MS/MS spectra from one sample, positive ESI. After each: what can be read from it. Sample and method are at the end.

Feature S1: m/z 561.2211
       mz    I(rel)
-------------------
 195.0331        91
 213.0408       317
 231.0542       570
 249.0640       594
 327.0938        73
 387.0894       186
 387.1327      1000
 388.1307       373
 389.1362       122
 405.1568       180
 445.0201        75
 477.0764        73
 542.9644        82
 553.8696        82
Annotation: Ion C32H34FN2O4S+; neutral C32H33FN2O4S, RDBE 17; structure open. Retention time: 161 s.
Peak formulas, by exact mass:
  405.1568 = C27H21N2O2+ (loss of C5H13FO2S)
  388.1307 = C25H21FOS+•
  249.0640 = C15H9N2O2+
  213.0408 = C12H7NO3+•

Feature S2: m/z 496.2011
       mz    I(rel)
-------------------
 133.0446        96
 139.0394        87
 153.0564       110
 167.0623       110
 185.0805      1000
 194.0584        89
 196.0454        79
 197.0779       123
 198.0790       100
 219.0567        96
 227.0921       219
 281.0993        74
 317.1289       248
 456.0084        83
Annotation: Composition C20H34NO13+; not identified further. Estimated probability 0.96. Retention time: 139 s.
Peak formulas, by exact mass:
  227.0921 = C11H15O5+
  196.0454 = C5H10NO7+
  194.0584 = C13H8NO+
  185.0805 = C9H13O4+
  153.0564 = C11H7N+•
  139.0394 = C7H7O3+

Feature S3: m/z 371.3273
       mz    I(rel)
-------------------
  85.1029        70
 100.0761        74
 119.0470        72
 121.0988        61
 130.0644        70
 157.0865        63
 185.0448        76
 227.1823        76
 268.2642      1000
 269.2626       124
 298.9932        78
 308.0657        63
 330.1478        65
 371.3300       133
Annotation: Composition C21H43N2O3+; not identified further. Estimated probability 0.96. Retention time: 317 s.
Peak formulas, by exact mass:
  371.3300 = C21H43N2O3+ precursor
  268.2642 = C17H34NO+ (loss of C4H9NO2)
  157.0865 = C8H13O3+
  130.0644 = C9H8N+
  100.0761 = C5H10NO+

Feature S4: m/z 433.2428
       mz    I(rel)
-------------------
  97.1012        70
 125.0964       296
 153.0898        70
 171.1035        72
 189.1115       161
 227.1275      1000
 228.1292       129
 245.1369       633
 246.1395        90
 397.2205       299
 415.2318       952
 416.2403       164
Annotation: Tentative composition C21H37O9+. Retention time: 259 s.
Peak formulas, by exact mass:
  416.2403 = C21H36O8+•
  415.2318 = C21H35O8+ (loss of H2O)
  397.2205 = C21H33O7+ (loss of 2 H2O)
  245.1369 = C12H21O5+ (loss of C9H16O4)
  227.1275 = C12H19O4+
  189.1115 = C9H17O4+
  153.0898 = C9H13O2+
  125.0964 = C8H13O+
  97.1012 = C7H13+

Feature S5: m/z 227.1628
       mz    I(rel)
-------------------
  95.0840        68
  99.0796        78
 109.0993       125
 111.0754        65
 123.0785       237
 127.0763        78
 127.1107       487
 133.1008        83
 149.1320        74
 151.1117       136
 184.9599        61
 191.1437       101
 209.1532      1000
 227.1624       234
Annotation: Likely formula C13H22O3 ([M+H]+, ion C13H23O3+). Estimated probability 0.92. Retention time: 179 s.
Peak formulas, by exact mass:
  227.1624 = C13H23O3+ precursor
  209.1532 = C13H21O2+ (loss of H2O)
  191.1437 = C13H19O+ (loss of 2 H2O)
  151.1117 = C10H15O+ (loss of C3H8O2)
  149.1320 = C11H17+ (loss of C2H6O3)
  133.1008 = C10H13+ (loss of C3H10O3)
  127.1107 = C8H15O+ (loss of C5H8O2)
  99.0796 = C6H11O+ (loss of C7H12O2)

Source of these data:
Species: Homo sapiens
MS platform: maXis
Study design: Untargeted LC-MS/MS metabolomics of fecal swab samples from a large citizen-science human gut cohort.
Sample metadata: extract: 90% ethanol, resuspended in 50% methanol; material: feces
Study: AmericanGut3K dataset
